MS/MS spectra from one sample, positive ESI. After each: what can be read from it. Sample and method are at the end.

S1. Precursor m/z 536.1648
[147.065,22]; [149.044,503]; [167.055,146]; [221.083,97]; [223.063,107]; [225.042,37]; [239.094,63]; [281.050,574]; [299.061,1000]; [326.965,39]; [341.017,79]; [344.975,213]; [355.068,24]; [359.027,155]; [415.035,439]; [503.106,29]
Not annotated. Elutes at 43.7 min.

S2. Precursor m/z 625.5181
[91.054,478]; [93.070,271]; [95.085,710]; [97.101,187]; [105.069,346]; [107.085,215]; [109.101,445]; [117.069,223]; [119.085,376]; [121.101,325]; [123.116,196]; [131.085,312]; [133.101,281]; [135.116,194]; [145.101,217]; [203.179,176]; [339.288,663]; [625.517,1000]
Ion C41H69O4+, likely [M+H-H2O]+ of C41H70O5; structure open. Class: Glycerolipids. Elutes at 45.5 min.
Fragment ions: m/z 625.517 C41H69O4+ (precursor); m/z 339.288 C21H39O3+; m/z 203.179 C15H23+; m/z 145.101 C11H13+; m/z 135.116 C10H15+; m/z 133.101 C10H13+; m/z 131.085 C10H11+; m/z 123.116 C9H15+; m/z 121.101 C9H13+; m/z 119.085 C9H11+; m/z 117.069 C9H9+; m/z 109.101 C8H13+; m/z 107.085 C8H11+; m/z 105.069 C8H9+; m/z 97.101 C7H13+; m/z 95.085 C7H11+; m/z 93.070 C7H9+; m/z 91.054 C7H7+

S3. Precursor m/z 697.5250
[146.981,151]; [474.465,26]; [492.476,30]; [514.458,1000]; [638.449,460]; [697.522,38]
[M+Na]+ of SM 32:1;O2, C37H75N2O6P. Elutes at 44.4 min.
Fragment ions: m/z 697.522 C37H75N2NaO6P+ (precursor); m/z 638.449 C34H66NNaO6P+; m/z 146.981 C2H5NaO4P+

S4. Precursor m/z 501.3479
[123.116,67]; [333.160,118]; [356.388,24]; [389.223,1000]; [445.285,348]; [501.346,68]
Ion C31H50O3P+, likely [M+H]+ of C31H49O3P; structure open. Class: Benzene and substituted derivatives. Elutes at 44.1 min.
Fragment ions: m/z 501.346 C31H50O3P+ (precursor); m/z 445.285 C27H42O3P+; m/z 389.223 C23H34O3P+; m/z 333.160 C19H26O3P+; m/z 123.116 C9H15+

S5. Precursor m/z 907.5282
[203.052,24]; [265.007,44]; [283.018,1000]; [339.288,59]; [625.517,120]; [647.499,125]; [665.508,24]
Ion C47H81NaO13P+, likely [M+Na]+ of C47H81O13P; structure open. Class: Glycerophospholipids. Elutes at 45.6 min.
Fragment ions: m/z 283.018 C6H13NaO9P+; m/z 265.007 C6H11NaO8P+

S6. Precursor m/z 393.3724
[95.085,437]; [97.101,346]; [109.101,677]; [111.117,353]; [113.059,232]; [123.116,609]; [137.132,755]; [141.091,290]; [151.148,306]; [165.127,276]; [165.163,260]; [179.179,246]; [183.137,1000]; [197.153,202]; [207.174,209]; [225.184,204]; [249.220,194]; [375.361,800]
Ion formula probably C26H49O2+. Elutes at 43.7 min.
Fragment ions: m/z 375.361 C26H47O+; m/z 249.220 C17H29O+; m/z 225.184 C14H25O2+; m/z 207.174 C14H23O+; m/z 197.153 C12H21O2+; m/z 183.137 C11H19O2+; m/z 179.179 C13H23+; m/z 165.163 C12H21+; m/z 165.127 C11H17O+; m/z 151.148 C11H19+; m/z 141.091 C8H13O2+; m/z 137.132 C10H17+; m/z 123.116 C9H15+; m/z 113.059 C6H9O2+; m/z 111.117 C8H15+; m/z 109.101 C8H13+; m/z 97.101 C7H13+; m/z 95.085 C7H11+

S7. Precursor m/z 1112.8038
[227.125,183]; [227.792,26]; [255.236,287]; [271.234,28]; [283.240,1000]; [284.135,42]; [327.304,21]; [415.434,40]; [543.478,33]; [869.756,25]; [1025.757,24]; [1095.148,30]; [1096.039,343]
No confident match or formula. Elutes at 45.0 min.

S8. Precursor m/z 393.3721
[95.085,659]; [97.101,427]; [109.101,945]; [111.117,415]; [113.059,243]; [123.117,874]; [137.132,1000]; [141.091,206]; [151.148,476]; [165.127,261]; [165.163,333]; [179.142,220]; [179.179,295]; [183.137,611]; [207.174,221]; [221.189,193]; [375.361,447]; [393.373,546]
Ion formula probably C26H49O2+. Elutes at 44.8 min.
Fragment ions: m/z 393.373 C26H49O2+ (precursor); m/z 375.361 C26H47O+; m/z 221.189 C15H25O+; m/z 207.174 C14H23O+; m/z 183.137 C11H19O2+; m/z 179.179 C13H23+; m/z 179.142 C12H19O+; m/z 165.163 C12H21+; m/z 165.127 C11H17O+; m/z 151.148 C11H19+; m/z 141.091 C8H13O2+; m/z 137.132 C10H17+; m/z 123.117 C9H15+; m/z 113.059 C6H9O2+; m/z 111.117 C8H15+; m/z 109.101 C8H13+; m/z 97.101 C7H13+; m/z 95.085 C7H11+

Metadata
Organism or sample type: Homo sapiens
Acquired on: LTQ Orbitrap Velos
Study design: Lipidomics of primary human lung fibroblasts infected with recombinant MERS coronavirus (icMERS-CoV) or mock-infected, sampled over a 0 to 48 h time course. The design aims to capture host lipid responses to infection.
This injection: treatment: icMERS-CoV infection; material: primary lung fibroblasts; method: lipidomics LC-MS/MS, HSST3 column, positive mode; time: 12 h
Title: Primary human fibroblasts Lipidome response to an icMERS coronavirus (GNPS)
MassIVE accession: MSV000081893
